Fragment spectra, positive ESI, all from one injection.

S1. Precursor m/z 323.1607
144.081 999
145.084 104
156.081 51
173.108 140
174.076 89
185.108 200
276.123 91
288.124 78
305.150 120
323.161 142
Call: Likely formula C16H22N2O5 ([M+H]+, ion C16H23N2O5+). Eluted at 97 s.
Ranked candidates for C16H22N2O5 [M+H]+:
- OCC1OC(O)C(NCCc2c[nH]c3ccccc23)C(O)C1O (in silico): 0.07
- NCCc1cn(C2OC(CO)C(O)C(O)C2O)c2ccccc12: 0.06
- OCC1OC(NCCc2c[nH]c3ccccc23)C(O)C(O)C1O (in silico): 0.03
- something else: 0.84
Annotated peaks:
- m/z 323.161 precursor
- m/z 305.150 C16H21N2O4+
- m/z 288.124 C16H18NO4+
- m/z 276.123 C15H18NO4+
- m/z 185.108 C12H13N2+
- m/z 174.076 C7H12NO4+
- m/z 173.108 C11H13N2+
- m/z 156.081 C11H10N+
- m/z 144.081 C10H10N+

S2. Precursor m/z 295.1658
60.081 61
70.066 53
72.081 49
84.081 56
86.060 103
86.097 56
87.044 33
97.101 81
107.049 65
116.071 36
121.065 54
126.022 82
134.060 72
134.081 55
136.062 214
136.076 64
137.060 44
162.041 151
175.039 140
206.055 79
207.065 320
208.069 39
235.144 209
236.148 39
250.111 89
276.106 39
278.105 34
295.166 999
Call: Likely formula C15H22N2O4 ([M+H]+, ion C15H23N2O4+). Eluted at 123 s.
Ranked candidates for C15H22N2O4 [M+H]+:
- Sinapoylputrescine, COc1cc(C=CC(=O)NCCCCN)cc(OC)c1O: 0.48
- something else: 0.52
Annotated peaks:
- m/z 295.166 precursor
- m/z 235.144 C13H19N2O2+
- m/z 207.065 C11H11O4+
- m/z 137.060 C8H9O2+
- m/z 136.076 C8H10NO+
- m/z 134.081 C5H12NO3+
- m/z 134.060 C8H8NO+
- m/z 121.065 C8H9O+
- m/z 116.071 C5H10NO2+
- m/z 107.049 C7H7O+
- m/z 97.101 C7H13+
- m/z 87.044 C4H7O2+
- m/z 86.097 C5H12N+
- m/z 86.060 C4H8NO+
- m/z 84.081 C5H10N+
- m/z 72.081 C4H10N+
- m/z 70.066 C4H8N+
- m/z 60.081 C3H10N+

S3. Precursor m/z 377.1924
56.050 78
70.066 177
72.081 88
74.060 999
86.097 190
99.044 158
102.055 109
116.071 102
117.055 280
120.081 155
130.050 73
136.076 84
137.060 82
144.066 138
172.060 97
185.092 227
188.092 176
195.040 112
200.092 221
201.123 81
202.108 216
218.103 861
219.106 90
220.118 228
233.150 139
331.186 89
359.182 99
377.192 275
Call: Likely formula C16H28N2O8 ([M+H]+, ion C16H29N2O8+). Eluted at 122 s.
Annotated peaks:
- m/z 377.192 precursor
- m/z 359.182 C16H27N2O7+
- m/z 331.186 C15H27N2O6+
- m/z 233.150 C10H21N2O4+
- m/z 220.118 C9H18NO5+
- m/z 218.103 C9H16NO5+
- m/z 202.108 C9H16NO4+
- m/z 201.123 C9H17N2O3+
- m/z 200.092 C9H14NO4+
- m/z 195.040 C8H7N2O4+
- m/z 188.092 C8H14NO4+
- m/z 185.092 C8H13N2O3+
- m/z 172.060 C7H10NO4+
- m/z 144.066 C6H10NO3+
- m/z 137.060 C8H9O2+
- m/z 136.076 C8H10NO+
- m/z 130.050 C5H8NO3+
- m/z 120.081 C8H10N+
- m/z 117.055 C5H9O3+
- m/z 116.071 C5H10NO2+
- m/z 102.055 C4H8NO2+
- m/z 99.044 C5H7O2+
- m/z 86.097 C5H12N+
- m/z 74.060 C3H8NO+
- m/z 72.081 C4H10N+
- m/z 70.066 C4H8N+
- m/z 56.050 C3H6N+

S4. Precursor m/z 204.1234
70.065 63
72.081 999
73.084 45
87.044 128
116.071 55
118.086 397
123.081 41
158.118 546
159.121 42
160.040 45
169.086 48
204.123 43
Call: The ion is C9H18NO4+. Eluted at 107 s.
Annotated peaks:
- m/z 204.123 precursor
- m/z 169.086 C9H13O3+
- m/z 158.118 C8H16NO2+
- m/z 123.081 C8H11O+
- m/z 118.086 C5H12NO2+
- m/z 116.071 C5H10NO2+
- m/z 87.044 C4H7O2+
- m/z 72.081 C4H10N+
- m/z 70.065 C4H8N+

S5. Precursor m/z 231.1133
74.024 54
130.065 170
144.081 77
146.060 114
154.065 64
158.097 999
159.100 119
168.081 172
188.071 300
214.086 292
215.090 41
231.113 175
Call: Neutral formula C13H14N2O2 ([M+H]+); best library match Tetrahydroharman-3-carboxylic acid, SMILES CC1NC(C(=O)O)Cc2c1[nH]c1ccccc21. Belongs to Alkaloids and derivatives / Harmala alkaloids. Eluted at 121 s.
Annotated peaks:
- m/z 231.113 precursor
- m/z 214.086 C13H12NO2+
- m/z 188.071 C11H10NO2+
- m/z 168.081 C12H10N+
- m/z 158.097 C11H12N+
- m/z 154.065 C11H8N+
- m/z 146.060 C9H8NO+
- m/z 144.081 C10H10N+
- m/z 130.065 C9H8N+ indolylmethyl (quinolinium)
- m/z 74.024 C2H4NO2+

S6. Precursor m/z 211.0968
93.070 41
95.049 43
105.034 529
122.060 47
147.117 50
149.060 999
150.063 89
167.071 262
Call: Likely formula C11H14O4 ([M+H]+, ion C11H15O4+). Likely class: Benzene and substituted derivatives. Eluted at 101 s.
Ranked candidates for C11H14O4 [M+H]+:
- 2-(2-Hydroxyethoxy)ethyl benzoate, O=C(OCCOCCO)c1ccccc1: 0.55
- something else: 0.45
Annotated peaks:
- m/z 167.071 C9H11O3+
- m/z 149.060 C9H9O2+
- m/z 105.034 C7H5O+
- m/z 95.049 C6H7O+
- m/z 93.070 C7H9+

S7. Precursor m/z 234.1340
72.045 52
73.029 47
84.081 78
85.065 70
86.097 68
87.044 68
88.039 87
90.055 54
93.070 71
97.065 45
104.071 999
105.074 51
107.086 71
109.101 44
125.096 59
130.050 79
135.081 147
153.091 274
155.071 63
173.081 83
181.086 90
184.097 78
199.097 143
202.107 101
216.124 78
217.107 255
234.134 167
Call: Likely formula C10H19NO5 ([M+H]+, ion C10H20NO5+). Likely class: Carboxylic acids and derivatives. Eluted at 104 s.
Ranked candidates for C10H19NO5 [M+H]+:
- Methyl pantothenate, COC(=O)CCNC(=O)C(O)C(C)(C)CO: 0.49
- something else: 0.51
Annotated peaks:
- m/z 234.134 precursor
- m/z 217.107 C10H17O5+
- m/z 216.124 C10H18NO4+
- m/z 202.107 C9H16NO4+
- m/z 199.097 C10H15O4+
- m/z 184.097 C9H14NO3+
- m/z 181.086 C10H13O3+
- m/z 173.081 C8H13O4+
- m/z 155.071 C8H11O3+
- m/z 153.091 C9H13O2+
- m/z 135.081 C9H11O+
- m/z 130.050 C5H8NO3+
- m/z 125.096 C8H13O+
- m/z 109.101 C8H13+
- m/z 107.086 C8H11+
- m/z 104.071 C4H10NO2+
- m/z 97.065 C6H9O+
- m/z 93.070 C7H9+
- m/z 90.055 C3H8NO2+
- m/z 88.039 C3H6NO2+
- m/z 87.044 C4H7O2+
- m/z 86.097 C5H12N+
- m/z 85.065 C5H9O+
- m/z 84.081 C5H10N+
- m/z 73.029 C3H5O2+
- m/z 72.045 C3H6NO+

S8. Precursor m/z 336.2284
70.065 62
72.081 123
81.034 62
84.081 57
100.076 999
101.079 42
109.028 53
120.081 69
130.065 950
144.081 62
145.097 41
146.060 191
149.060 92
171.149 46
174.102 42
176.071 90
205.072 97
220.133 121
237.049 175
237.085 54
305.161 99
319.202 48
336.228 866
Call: Ion formula probably C18H30N3O3+. Eluted at 107 s.
Annotated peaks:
- m/z 336.228 precursor
- m/z 319.202 C18H27N2O3+
- m/z 220.133 C13H18NO2+
- m/z 176.071 C10H10NO2+
- m/z 174.102 C10H12N3+
- m/z 171.149 C9H19N2O+
- m/z 149.060 C9H9O2+
- m/z 146.060 C9H8NO+
- m/z 145.097 C6H13N2O2+
- m/z 144.081 C10H10N+
- m/z 130.065 C9H8N+
- m/z 120.081 C8H10N+
- m/z 109.028 C6H5O2+
- m/z 100.076 C5H10NO+
- m/z 84.081 C5H10N+
- m/z 81.034 C5H5O+
- m/z 72.081 C4H10N+
- m/z 70.065 C4H8N+

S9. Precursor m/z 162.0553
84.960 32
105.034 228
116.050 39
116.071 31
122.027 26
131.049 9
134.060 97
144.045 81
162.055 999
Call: The ion is C9H8NO2+. Eluted at 108 s.
Annotated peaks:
- m/z 162.055 precursor
- m/z 144.045 C9H6NO+
- m/z 134.060 C8H8NO+
- m/z 116.050 C8H6N+
- m/z 105.034 C7H5O+

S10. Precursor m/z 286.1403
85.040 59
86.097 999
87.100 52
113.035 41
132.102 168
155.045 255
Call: Likely formula C12H19N3O5 ([M+H]+, ion C12H20N3O5+). Eluted at 93 s.
Ranked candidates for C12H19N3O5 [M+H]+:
- CC(C)CC(NC(=O)CCC1NC(=O)NC1=O)C(=O)O: 0.26
- something else: 0.74
Annotated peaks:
- m/z 155.045 C6H7N2O3+
- m/z 132.102 C6H14NO2+
- m/z 113.035 C4H5N2O2+
- m/z 86.097 C5H12N+
- m/z 85.040 C3H5N2O+

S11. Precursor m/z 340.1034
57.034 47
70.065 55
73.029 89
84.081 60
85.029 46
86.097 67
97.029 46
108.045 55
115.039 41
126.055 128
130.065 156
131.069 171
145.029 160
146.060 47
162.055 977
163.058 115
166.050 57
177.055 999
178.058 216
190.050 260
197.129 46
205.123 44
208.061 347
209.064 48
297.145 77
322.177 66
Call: Likely formula C15H17NO8 ([M+H]+, ion C15H18NO8+). Eluted at 123 s.
Annotated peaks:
- m/z 208.061 C10H10NO4+
- m/z 205.123 C13H17O2+
- m/z 190.050 C10H8NO3+
- m/z 177.055 C10H9O3+
- m/z 166.050 C8H8NO3+
- m/z 162.055 C9H8NO2+
- m/z 146.060 C9H8NO+
- m/z 145.029 C9H5O2+
- m/z 130.065 C9H8N+
- m/z 126.055 C6H8NO2+
- m/z 115.039 C5H7O3+
- m/z 108.045 C6H6NO+
- m/z 97.029 C5H5O2+
- m/z 86.097 C5H12N+
- m/z 85.029 C4H5O2+
- m/z 84.081 C5H10N+
- m/z 73.029 C3H5O2+
- m/z 70.065 C4H8N+
- m/z 57.034 C3H5O+

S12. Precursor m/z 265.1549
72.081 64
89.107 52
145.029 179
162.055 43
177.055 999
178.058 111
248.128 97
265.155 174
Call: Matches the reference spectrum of Feruloylputrescine. Formula C14H20N2O3, ion [M+H]+, structure COc1cc(C=CC(=O)NCCCCN)ccc1O. Eluted at 114 s.
Annotated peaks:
- m/z 265.155 precursor
- m/z 248.128 C14H18NO3+
- m/z 177.055 C10H9O3+ feruloyl acylium
- m/z 145.029 C9H5O2+
- m/z 89.107 C4H13N2+
- m/z 72.081 C4H10N+

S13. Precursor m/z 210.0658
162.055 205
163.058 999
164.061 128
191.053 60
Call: No annotation. Eluted at 113 s.

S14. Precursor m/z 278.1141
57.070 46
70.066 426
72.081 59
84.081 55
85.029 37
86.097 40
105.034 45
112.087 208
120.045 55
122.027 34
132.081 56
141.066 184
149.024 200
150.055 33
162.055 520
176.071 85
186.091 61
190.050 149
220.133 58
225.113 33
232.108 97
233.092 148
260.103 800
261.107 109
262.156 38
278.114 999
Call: The ion is C13H16N3O4+. Eluted at 102 s.
Annotated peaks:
- m/z 278.114 precursor
- m/z 260.103 C13H14N3O3+
- m/z 233.092 C12H13N2O3+
- m/z 232.108 C12H14N3O2+
- m/z 190.050 C10H8NO3+
- m/z 186.091 C12H12NO+
- m/z 176.071 C10H10NO2+
- m/z 162.055 C9H8NO2+
- m/z 150.055 C8H8NO2+
- m/z 149.024 C8H5O3+
- m/z 141.066 C6H9N2O2+
- m/z 132.081 C9H10N+
- m/z 120.045 C7H6NO+
- m/z 112.087 C5H10N3+
- m/z 105.034 C7H5O+
- m/z 86.097 C5H12N+
- m/z 85.029 C4H5O2+
- m/z 84.081 C5H10N+
- m/z 72.081 C4H10N+
- m/z 70.066 C4H8N+
- m/z 57.070 C4H9+

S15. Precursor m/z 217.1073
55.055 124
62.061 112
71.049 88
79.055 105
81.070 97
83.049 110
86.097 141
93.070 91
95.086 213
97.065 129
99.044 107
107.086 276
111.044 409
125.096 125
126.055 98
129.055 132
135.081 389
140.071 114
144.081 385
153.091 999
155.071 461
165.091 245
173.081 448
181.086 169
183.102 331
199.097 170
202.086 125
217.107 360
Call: The ion is best explained as C10H17O5+. Eluted at 104 s.
Annotated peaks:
- m/z 217.107 precursor
- m/z 199.097 C10H15O4+
- m/z 181.086 C10H13O3+
- m/z 173.081 C8H13O4+
- m/z 155.071 C8H11O3+
- m/z 153.091 C9H13O2+
- m/z 135.081 C9H11O+
- m/z 129.055 C6H9O3+
- m/z 125.096 C8H13O+
- m/z 111.044 C6H7O2+
- m/z 107.086 C8H11+
- m/z 99.044 C5H7O2+
- m/z 97.065 C6H9O+
- m/z 95.086 C7H11+
- m/z 93.070 C7H9+
- m/z 83.049 C5H7O+
- m/z 81.070 C6H9+
- m/z 79.055 C6H7+
- m/z 71.049 C4H7O+
- m/z 55.055 C4H7+

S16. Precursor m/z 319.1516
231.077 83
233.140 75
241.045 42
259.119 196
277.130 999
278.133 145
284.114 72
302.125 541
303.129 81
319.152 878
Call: Ion formula probably C14H19N6O3+. Eluted at 116 s.
Annotated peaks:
- m/z 319.152 precursor
- m/z 302.125 C14H16N5O3+
- m/z 284.114 C14H14N5O2+
- m/z 277.130 C13H17N4O3+
- m/z 259.119 C13H15N4O2+
- m/z 233.140 C12H17N4O+
- m/z 231.077 C12H11N2O3+

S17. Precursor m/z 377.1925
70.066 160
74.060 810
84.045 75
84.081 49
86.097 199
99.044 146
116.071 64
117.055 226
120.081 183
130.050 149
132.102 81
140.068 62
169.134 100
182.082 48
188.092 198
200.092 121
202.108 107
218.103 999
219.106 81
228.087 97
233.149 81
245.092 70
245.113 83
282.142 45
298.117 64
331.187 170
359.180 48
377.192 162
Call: Likely formula C16H28N2O8 ([M+H]+, ion C16H29N2O8+). Eluted at 100 s.
Annotated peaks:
- m/z 377.192 precursor
- m/z 331.187 C15H27N2O6+
- m/z 245.113 C10H17N2O5+
- m/z 245.092 C13H13N2O3+
- m/z 233.149 C10H21N2O4+
- m/z 228.087 C10H14NO5+
- m/z 218.103 C9H16NO5+
- m/z 202.108 C9H16NO4+
- m/z 200.092 C9H14NO4+
- m/z 188.092 C8H14NO4+
- m/z 182.082 C9H12NO3+
- m/z 169.134 C9H17N2O+
- m/z 132.102 C6H14NO2+
- m/z 130.050 C5H8NO3+
- m/z 120.081 C8H10N+
- m/z 117.055 C5H9O3+
- m/z 116.071 C5H10NO2+
- m/z 99.044 C5H7O2+
- m/z 86.097 C5H12N+
- m/z 84.081 C5H10N+
- m/z 84.045 C4H6NO+
- m/z 74.060 C3H8NO+
- m/z 70.066 C4H8N+

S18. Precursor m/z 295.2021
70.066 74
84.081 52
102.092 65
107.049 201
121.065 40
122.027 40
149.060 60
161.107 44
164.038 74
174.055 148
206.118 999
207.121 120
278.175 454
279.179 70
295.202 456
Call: The ion is C16H27N2O3+. Eluted at 108 s.
Annotated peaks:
- m/z 295.202 precursor
- m/z 278.175 C16H24NO3+
- m/z 206.118 C12H16NO2+
- m/z 161.107 C10H13N2+
- m/z 149.060 C9H9O2+
- m/z 121.065 C8H9O+
- m/z 107.049 C7H7O+
- m/z 102.092 C5H12NO+
- m/z 84.081 C5H10N+
- m/z 70.066 C4H8N+

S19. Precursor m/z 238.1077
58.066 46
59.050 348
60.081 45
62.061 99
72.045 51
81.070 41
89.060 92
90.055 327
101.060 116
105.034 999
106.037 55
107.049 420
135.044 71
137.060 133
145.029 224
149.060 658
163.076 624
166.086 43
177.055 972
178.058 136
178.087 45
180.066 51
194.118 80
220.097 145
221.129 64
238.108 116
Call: The ion is C12H16NO4+. Eluted at 104 s.
Annotated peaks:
- m/z 238.108 precursor
- m/z 220.097 C12H14NO3+
- m/z 194.118 C11H16NO2+
- m/z 180.066 C9H10NO3+
- m/z 178.087 C10H12NO2+
- m/z 177.055 C10H9O3+
- m/z 166.086 C9H12NO2+
- m/z 163.076 C10H11O2+
- m/z 149.060 C9H9O2+
- m/z 145.029 C9H5O2+
- m/z 137.060 C8H9O2+
- m/z 135.044 C8H7O2+
- m/z 107.049 C7H7O+
- m/z 105.034 C7H5O+
- m/z 101.060 C5H9O2+
- m/z 90.055 C3H8NO2+
- m/z 89.060 C4H9O2+
- m/z 81.070 C6H9+
- m/z 72.045 C3H6NO+
- m/z 62.061 C2H8NO+
- m/z 60.081 C3H10N+
- m/z 59.050 C3H7O+
- m/z 58.066 C3H8N+

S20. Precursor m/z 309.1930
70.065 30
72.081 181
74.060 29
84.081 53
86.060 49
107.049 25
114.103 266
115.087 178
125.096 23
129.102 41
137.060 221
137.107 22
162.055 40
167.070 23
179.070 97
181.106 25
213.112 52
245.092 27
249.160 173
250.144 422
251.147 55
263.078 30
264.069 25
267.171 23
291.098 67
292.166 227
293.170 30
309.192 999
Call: Likely formula C15H24N4O3 ([M+H]+, ion C15H25N4O3+). Eluted at 93 s.
Ranked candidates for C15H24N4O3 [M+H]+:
- COc1cc(CCC(=O)NCCCCNC(=N)N)ccc1O (in silico): 0.13
- COc1ccc(CCC(=O)NCCCCNC(=N)N)cc1O (in silico): 0.07
- something else: 0.80
Annotated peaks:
- m/z 309.192 precursor
- m/z 292.166 C15H22N3O3+
- m/z 267.171 C14H23N2O3+
- m/z 250.144 C14H20NO3+
- m/z 249.160 C14H21N2O2+
- m/z 179.070 C10H11O3+
- m/z 167.070 C9H11O3+
- m/z 162.055 C9H8NO2+
- m/z 137.107 C8H13N2+
- m/z 137.060 C8H9O2+
- m/z 129.102 C6H13N2O+
- m/z 125.096 C8H13O+
- m/z 115.087 C5H11N2O+
- m/z 114.103 C5H12N3+
- m/z 107.049 C7H7O+
- m/z 86.060 C4H8NO+
- m/z 84.081 C5H10N+
- m/z 74.060 C3H8NO+
- m/z 72.081 C4H10N+
- m/z 70.065 C4H8N+

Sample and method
Organism or sample type: Mus musculus
Acquired on: Q Exactive
This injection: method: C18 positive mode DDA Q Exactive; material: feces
Study: Maternal Infant Mouse Antibiotics
Keywords: antibiotics, milk
